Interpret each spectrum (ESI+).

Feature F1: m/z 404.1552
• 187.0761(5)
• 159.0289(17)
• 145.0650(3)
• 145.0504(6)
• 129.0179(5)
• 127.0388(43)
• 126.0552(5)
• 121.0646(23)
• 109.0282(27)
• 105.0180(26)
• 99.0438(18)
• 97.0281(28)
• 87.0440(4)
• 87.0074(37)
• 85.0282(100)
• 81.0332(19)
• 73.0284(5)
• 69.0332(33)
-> Ion C17H26NO10+, likely [M+NH4]+ of C17H22O10; structure open. Confidence 0.97. RT 3.8 min.
Ranked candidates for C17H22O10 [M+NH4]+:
O=C(O)CC(=O)OCC1OC(OCCc2ccc(O)cc2)C(O)C(O)C1O, p=15%
O=C(O)CC(=O)OCC1OC(Oc2ccc(CCO)cc2)C(O)C(O)C1O (in silico), p=5%
other, p=80%

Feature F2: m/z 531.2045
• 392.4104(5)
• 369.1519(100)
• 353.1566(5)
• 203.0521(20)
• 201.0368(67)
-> Main product ions: 369.1519 C16H26NaO8+, 203.0521 C6H12NaO6+, 201.0368 C6H10NaO6+. Ion C22H36NaO13+, likely [M+Na]+ of C22H36O13; structure open. Confidence 0.96. RT 3.8 min.

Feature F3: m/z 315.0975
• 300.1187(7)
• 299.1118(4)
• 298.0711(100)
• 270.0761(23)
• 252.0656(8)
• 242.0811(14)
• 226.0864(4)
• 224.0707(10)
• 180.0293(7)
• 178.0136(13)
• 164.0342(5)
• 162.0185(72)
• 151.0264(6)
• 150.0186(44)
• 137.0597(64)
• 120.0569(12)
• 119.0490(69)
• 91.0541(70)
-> Assigned ions: 298.0711 C16H12NO5+, 119.0490 C8H7O+, 91.0541 C7H7+. The ion is C16H15N2O5+. Confidence 0.99. RT 3.3 min.

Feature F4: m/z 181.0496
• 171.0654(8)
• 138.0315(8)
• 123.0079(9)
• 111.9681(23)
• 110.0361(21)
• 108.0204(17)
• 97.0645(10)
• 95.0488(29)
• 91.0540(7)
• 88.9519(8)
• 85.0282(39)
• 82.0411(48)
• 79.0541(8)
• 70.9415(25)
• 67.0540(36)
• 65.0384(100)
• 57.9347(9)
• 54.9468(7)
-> The ion is C9H9O4+. Likely class: Benzene and substituted derivatives. Confidence 1.00. RT 3.0 min.

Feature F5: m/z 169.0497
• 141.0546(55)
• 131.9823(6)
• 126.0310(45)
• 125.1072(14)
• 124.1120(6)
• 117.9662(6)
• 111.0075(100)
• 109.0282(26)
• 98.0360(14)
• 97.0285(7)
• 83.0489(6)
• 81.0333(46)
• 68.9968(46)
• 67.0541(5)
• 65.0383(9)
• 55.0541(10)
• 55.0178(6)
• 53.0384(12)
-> Fragments: 141.0546 C7H9O3+, 111.0075 C5H3O3+. The ion is C8H9O4+. Confidence 1.00. RT 3.7 min.

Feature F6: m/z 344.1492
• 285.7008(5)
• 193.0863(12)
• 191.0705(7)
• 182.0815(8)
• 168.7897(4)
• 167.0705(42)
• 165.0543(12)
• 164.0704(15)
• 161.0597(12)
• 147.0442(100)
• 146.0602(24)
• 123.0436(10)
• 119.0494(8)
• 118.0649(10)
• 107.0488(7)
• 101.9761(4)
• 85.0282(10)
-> Best ion formula, uncertain: C19H22NO5+. Confidence 0.53. RT 3.4 min.

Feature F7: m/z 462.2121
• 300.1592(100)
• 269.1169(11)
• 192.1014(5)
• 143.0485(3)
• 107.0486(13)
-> Fragments: 300.1592 C18H22NO3+, 269.1169 C17H17O3+, 107.0486 C7H7O+. Ion C24H32NO8+, likely [M+H]+ of C24H31NO8; structure open. Likely class: Isoquinolines and derivatives. Confidence 0.99. RT 3.4 min.

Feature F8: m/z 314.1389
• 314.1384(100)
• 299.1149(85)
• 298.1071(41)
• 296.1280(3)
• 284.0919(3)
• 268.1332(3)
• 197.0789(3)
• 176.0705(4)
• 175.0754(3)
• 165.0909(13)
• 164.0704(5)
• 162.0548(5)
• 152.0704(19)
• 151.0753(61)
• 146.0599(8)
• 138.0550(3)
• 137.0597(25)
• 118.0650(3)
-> Ion C18H20NO4+, likely [M+H]+ of C18H19NO4; structure open. Confidence 0.71. RT 3.3 min.

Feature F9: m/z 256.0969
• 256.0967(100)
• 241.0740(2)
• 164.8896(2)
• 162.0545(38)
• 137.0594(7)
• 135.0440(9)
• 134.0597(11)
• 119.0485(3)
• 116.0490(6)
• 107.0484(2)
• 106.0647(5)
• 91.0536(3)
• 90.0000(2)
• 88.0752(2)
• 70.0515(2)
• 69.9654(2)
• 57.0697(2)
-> Assigned ions: 162.0545 C9H8NO2+, 134.0597 C8H8NO+. Ion C15H14NO3+, likely [M+H]+ of C15H13NO3; structure open. Confidence 0.86. RT 3.3 min.
Ranked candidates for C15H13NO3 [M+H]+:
Oc1ccc(C2=NCCc3cc(O)c(O)cc32)cc1 (in silico), p=18%
3-(4-hydroxyphenyl)-2-methyl-2H-1,4-benzoxazin-7-ol, CC1Oc2cc(O)ccc2N=C1c1ccc(O)cc1, p=4%
other, p=78%

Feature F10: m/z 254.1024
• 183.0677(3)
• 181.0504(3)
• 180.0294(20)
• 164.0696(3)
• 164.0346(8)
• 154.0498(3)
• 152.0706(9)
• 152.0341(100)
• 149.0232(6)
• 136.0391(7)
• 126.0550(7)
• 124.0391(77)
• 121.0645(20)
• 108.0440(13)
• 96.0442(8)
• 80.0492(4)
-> Main product ions: 180.0294 C8H6NO4+, 152.0341 C7H6NO3+, 124.0391 C6H6NO2+. Ion C12H16NO5+, likely [M+H]+ of C12H15NO5; structure open. Confidence 0.83. RT 3.6 min.

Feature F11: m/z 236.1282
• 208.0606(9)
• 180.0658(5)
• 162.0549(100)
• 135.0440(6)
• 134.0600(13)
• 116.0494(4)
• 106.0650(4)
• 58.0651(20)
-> Fragments: 162.0549 C9H8NO2+, 135.0440 C8H7O2+, 134.0600 C8H8NO+, 58.0651 C3H8N+. The ion is C13H18NO3+. Confidence 0.98. RT 3.0 min.

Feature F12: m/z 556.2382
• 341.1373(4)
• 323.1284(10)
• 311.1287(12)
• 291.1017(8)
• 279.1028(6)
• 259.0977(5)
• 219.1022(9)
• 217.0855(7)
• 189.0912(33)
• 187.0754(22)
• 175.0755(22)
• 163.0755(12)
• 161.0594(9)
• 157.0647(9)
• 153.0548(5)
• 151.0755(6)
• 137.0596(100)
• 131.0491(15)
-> Peaks explained: 189.0912 C12H13O2+, 137.0596 C8H9O2+. C26H34O12, [M+NH4]+: COc1cc(C(O)C2COC(c3ccc(OC4OC(CO)C(O)C(O)C4O)c(OC)c3)C2CO)ccc1O or an isomer (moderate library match). RT 3.7 min.

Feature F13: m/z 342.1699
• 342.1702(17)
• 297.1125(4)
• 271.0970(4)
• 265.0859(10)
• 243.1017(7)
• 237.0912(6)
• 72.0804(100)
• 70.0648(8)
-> The ion is C20H24NO4+. Confidence 1.00. RT 3.1 min.

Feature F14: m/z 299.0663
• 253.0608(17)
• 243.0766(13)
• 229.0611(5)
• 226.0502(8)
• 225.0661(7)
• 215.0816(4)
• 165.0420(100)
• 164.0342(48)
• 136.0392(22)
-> Fragments: 253.0608 C14H9N2O3+, 164.0342 C8H6NO3+, 136.0392 C7H6NO2+. Ion C15H11N2O5+, likely [M+H]+ of C15H10N2O5; structure open. Confidence 0.70. RT 3.8 min.

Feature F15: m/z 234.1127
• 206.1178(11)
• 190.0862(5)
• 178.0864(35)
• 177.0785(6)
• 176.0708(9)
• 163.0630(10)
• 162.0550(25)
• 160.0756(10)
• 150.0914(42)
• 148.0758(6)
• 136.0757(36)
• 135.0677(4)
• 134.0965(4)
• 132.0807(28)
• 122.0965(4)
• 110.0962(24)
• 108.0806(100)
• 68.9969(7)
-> Ion C13H16NO3+, likely [M+H]+ of C13H15NO3; structure open. Confidence 0.96. RT 3.5 min.
Ranked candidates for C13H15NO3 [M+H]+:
CCOC1=CC(=O)c2c(c(C)c(C)n2C)C1=O (in silico), p=6%
C=C1Cc2oc(=O)cc(CC)c2C(=O)N1CC, p=5%
other, p=89%

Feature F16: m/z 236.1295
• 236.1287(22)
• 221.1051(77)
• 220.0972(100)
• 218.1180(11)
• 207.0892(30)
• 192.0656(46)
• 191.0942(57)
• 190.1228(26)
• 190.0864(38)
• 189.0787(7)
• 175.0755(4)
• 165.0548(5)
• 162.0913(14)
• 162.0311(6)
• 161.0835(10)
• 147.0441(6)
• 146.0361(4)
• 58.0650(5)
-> The ion is C13H18NO3+. Confidence 0.98. RT 3.5 min.

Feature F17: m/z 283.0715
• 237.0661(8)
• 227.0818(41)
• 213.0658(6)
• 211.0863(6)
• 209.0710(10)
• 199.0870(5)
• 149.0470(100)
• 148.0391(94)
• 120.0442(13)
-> Best ion formula, uncertain: C15H11N2O4+. Confidence 0.79. RT 3.8 min.
Ranked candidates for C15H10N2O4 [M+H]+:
4-[(4-hydroxy-3-isocyanatophenyl)methyl]-2-isocyanatophenol, O=C=Nc1cc(Cc2ccc(O)c(N=C=O)c2)ccc1O, p=12%
3-[(5-hydroxy-2-isocyanatophenyl)methyl]-4-isocyanatophenol, O=C=Nc1ccc(O)cc1Cc1cc(O)ccc1N=C=O, p=6%
O=C=Nc1cc(O)ccc1Cc1ccc(O)cc1N=C=O (in silico), p=5%
other, p=77%

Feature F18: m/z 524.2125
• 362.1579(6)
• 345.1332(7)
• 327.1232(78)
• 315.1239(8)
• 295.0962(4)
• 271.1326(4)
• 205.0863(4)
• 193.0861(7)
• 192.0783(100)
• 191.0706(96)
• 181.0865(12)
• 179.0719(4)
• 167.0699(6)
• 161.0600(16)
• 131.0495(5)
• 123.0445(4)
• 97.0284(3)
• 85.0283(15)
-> Peaks explained: 327.1232 C19H19O5+, 191.0706 C11H11O3+. The ion is C25H34NO11+. Confidence 0.96. RT 3.8 min.

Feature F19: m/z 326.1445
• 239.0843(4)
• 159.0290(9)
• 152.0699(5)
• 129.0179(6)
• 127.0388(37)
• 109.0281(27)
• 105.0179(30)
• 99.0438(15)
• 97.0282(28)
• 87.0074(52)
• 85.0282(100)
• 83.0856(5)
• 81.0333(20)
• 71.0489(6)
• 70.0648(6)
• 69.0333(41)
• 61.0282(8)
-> The ion is C12H24NO9+. Likely class: Organooxygen compounds. Confidence 1.00. RT 2.9 min.

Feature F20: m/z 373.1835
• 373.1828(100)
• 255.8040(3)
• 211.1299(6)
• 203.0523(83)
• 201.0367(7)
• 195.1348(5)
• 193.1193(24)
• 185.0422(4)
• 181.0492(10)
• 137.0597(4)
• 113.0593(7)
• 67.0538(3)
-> Main product ions: 203.0523 C6H12NaO6+, 193.1193 C10H18NaO2+, 181.0492 C9H9O4+, 113.0593 C6H9O2+. Ion C16H30NaO8+, likely [M+Na]+ of C16H30O8; structure open. Likely class: Fatty Acyls. Confidence 0.96. RT 3.4 min.

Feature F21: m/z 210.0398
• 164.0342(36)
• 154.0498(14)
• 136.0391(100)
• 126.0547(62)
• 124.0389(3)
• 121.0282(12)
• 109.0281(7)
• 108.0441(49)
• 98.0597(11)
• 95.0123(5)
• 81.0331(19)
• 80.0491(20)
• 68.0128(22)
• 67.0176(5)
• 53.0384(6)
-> Ion C9H8NO5+, likely [M+H]+ of C9H7NO5; structure open. Confidence 0.75. RT 3.2 min.

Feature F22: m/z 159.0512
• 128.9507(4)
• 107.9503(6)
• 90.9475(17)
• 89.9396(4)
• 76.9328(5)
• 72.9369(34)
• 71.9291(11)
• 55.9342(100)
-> Not annotated. RT 3.5 min.

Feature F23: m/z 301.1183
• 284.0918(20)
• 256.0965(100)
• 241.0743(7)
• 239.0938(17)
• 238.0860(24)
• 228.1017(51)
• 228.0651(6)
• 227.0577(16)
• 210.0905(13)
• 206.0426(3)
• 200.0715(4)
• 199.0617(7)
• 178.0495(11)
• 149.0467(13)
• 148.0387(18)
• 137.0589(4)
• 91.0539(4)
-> The ion is C16H17N2O4+. Confidence 0.99. RT 3.5 min.

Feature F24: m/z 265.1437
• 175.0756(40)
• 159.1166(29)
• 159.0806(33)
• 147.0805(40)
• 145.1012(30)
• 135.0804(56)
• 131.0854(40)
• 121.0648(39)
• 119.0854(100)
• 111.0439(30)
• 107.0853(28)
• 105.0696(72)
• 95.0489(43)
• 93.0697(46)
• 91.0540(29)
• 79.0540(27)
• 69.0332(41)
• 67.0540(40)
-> Main product ions: 135.0804 C9H11O+, 119.0854 C9H11+, 105.0696 C8H9+, 93.0697 C7H9+. The ion is C15H21O4+. Confidence 1.00. RT 3.1 min.

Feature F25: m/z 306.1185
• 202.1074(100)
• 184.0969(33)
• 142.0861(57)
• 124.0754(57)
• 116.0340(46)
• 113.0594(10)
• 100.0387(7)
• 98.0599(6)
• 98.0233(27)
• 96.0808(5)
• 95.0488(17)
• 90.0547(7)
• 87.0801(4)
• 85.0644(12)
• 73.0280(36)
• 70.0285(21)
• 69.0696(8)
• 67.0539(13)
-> The ion is C12H20NO8+. Likely class: Carboxylic acids and derivatives. Confidence 0.99. RT 3.4 min.

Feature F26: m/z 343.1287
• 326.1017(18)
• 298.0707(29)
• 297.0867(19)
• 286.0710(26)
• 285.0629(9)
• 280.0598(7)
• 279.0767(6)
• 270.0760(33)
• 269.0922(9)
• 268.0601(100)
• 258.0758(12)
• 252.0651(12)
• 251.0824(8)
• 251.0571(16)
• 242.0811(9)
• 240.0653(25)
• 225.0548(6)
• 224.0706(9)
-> Peaks explained: 298.0707 C16H12NO5+, 297.0867 C16H13N2O4+, 286.0710 C15H12NO5+, 270.0760 C15H12NO4+, 268.0601 C15H10NO4+, 240.0653 C14H10NO3+. Best ion formula, uncertain: C18H19N2O5+. Confidence 0.78. RT 3.8 min.

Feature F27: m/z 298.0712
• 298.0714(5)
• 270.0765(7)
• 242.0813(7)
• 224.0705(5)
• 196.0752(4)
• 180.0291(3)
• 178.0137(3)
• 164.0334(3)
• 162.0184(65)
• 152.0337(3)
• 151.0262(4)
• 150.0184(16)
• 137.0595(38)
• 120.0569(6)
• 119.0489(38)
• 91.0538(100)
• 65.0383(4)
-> The ion is C16H12NO5+. Confidence 0.96. RT 3.3 min.

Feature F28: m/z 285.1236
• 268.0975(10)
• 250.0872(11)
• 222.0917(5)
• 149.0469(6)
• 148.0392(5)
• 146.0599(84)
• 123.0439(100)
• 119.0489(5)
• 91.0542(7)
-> The ion is C16H17N2O3+. Confidence 0.97. RT 3.5 min.

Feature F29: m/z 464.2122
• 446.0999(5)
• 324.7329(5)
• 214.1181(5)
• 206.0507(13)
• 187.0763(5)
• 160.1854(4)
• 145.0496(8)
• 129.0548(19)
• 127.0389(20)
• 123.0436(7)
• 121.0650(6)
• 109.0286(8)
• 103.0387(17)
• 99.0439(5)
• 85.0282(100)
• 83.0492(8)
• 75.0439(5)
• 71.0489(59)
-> Main product ions: 127.0389 C6H7O3+, 85.0282 C4H5O2+, 71.0489 C4H7O+. Ion C20H34NO11+, likely [M+NH4]+ of C20H30O11; structure open. Confidence 0.96. RT 3.3 min.
Ranked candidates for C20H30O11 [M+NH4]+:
crosatoside B, CC1OC(OC2C(OCCc3ccc(O)cc3)OC(CO)C(O)C2O)C(O)C(O)C1O, p=7%
CC1OC(OCC2OC(Oc3ccc(CCO)cc3)C(O)C(O)C2O)C(O)C(O)C1O, p=4%
other, p=89%

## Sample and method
Organism: Piper
MS platform: Orbitrap ID-X
Preparation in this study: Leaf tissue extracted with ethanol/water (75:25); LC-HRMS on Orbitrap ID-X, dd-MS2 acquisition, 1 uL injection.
Material: leaf
Method: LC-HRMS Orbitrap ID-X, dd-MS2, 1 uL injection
Extract: ethanol/water 75:25
Title: Piper Plants LC-HRMS Screening
Tags: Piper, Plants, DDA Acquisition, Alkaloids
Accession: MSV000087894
